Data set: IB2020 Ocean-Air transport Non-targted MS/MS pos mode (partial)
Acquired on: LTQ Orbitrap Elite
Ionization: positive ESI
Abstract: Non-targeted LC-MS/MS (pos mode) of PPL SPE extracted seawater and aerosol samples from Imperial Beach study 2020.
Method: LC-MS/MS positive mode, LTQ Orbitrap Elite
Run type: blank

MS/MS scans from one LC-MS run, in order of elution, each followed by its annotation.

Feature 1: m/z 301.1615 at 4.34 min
[163.0723]=100 = C6H7N6+
[239.1246]=13 = C9H15N6O2+ loss of C2H6O2
[177.0878]=11
[225.1089]=10 = C8H13N6O2+ loss of C3H8O2
[195.0984]=10 = C7H11N6O+
[207.0983]=6 = C8H11N6O+ loss of C3H10O3
[165.0877]=3
[263.0794]=3
[209.1144]=3
[245.0683]=2
Annotation: Likely formula C11H20N6O4 ([M+H]+, ion C11H21N6O4+).
Ranked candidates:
  COCNc1nc(N(CO)COC)nc(N(CO)COC)n1 as [M+H-H2O]+ 0.18
  COCNc1nc(NC(C)=O)nc(N(COC)COC)n1 as [M+H]+ 0.07
  COCN(CO)c1nc(NCO)nc(N(COC)COC)n1 as [M+H-H2O]+ 0.06
  COCNc1nc(N(C)COC)nc(N(C=O)COC)n1 as [M+H]+ 0.04
  something else 0.65

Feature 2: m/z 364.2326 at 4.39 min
[115.0751]=100 = C6H11O2+
[123.0803]=54 = C8H11O+
[97.0643]=35 = C6H9O+
[364.2330]=34 = C17H34NO7+ (precursor)
[101.0594]=33 = C5H9O2+
[125.0596]=21 = C7H9O2+
[169.0852]=20 = C9H13O3+
[141.0904]=13 = C8H13O2+
[143.0700]=11 = C7H11O3+
[99.0441]=10 = C5H7O2+
[203.0926]=6
[95.0849]=6 = C7H11+
[123.0304]=5
[60.0855]=5
[293.8234]=5
[93.0307]=5
Annotation: Likely formula C17H30O7 ([M+NH4]+, ion C17H34NO7+).

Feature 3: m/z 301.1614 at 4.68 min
[163.0722]=100 = C6H7N6+
[239.1246]=14 = C9H15N6O2+ loss of C2H6O2
[177.0880]=12
[225.1091]=9 = C8H13N6O2+ loss of C3H8O2
[195.0985]=9 = C7H11N6O+
[301.1618]=8 = C11H21N6O4+ (precursor)
[207.0980]=5 = C8H11N6O+ loss of C3H10O3
[165.0878]=5 = C6H9N6+
[137.0953]=2
Annotation: Likely formula C11H20N6O4 ([M+H]+, ion C11H21N6O4+).
Ranked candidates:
  COCNc1nc(N(CO)COC)nc(N(CO)COC)n1 as [M+H-H2O]+ 0.18
  COCNc1nc(NC(C)=O)nc(N(COC)COC)n1 as [M+H]+ 0.07
  COCN(CO)c1nc(NCO)nc(N(COC)COC)n1 as [M+H-H2O]+ 0.06
  COCNc1nc(N(C)COC)nc(N(C=O)COC)n1 as [M+H]+ 0.04
  something else 0.65

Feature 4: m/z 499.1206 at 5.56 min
[499.1195]=100 = C23H24NaO11+ (precursor)
[237.0751]=30 = C12H13O5+
[267.0854]=18 = C13H15O6+
[193.0490]=16 = C10H9O4+
[289.0669]=6 = C13H14NaO6+
[233.0423]=2 = C10H10NaO5+
[149.0228]=2 = C8H5O3+
[307.0787]=2 = C13H16NaO7+
[277.0671]=1 = C12H14NaO6+
[455.0939]=1
[425.0836]=1
[195.0988]=1
[325.1606]=1
Annotation: Likely formula C23H24O11 ([M+Na]+, ion C23H24NaO11+).
Ranked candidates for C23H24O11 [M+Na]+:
  O=C(OCCO)c1ccc(C(=O)OCCOC(=O)c2ccc(C(=O)OCC(O)CO)cc2)cc1 (in silico) 0.07
  O=C(OCCO)c1ccccc1C(=O)OCCOC(=O)c1ccccc1C(=O)OCC(O)CO (in silico) 0.07
  something else 0.86

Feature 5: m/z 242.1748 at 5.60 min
[179.1430]=100 = C12H19O+ loss of CH5NO2
[161.1322]=86 = C12H17+ loss of CH7NO3
[207.1374]=50 = C13H19O2+ loss of H2O + NH3
[225.1473]=45 = C13H21O3+ loss of NH3
[242.1732]=42 = C13H24NO3+ (precursor)
[224.1636]=39 = C13H22NO2+ loss of H2O
[189.1264]=37 = C13H17O+ loss of 2 H2O + NH3
[137.1326]=21 = C10H17+
[196.8100]=17
[101.0880]=16
[63.0662]=15
[117.9336]=14
[148.0464]=13
[98.1077]=13
Annotation: Composition C13H24NO3+; not identified further.
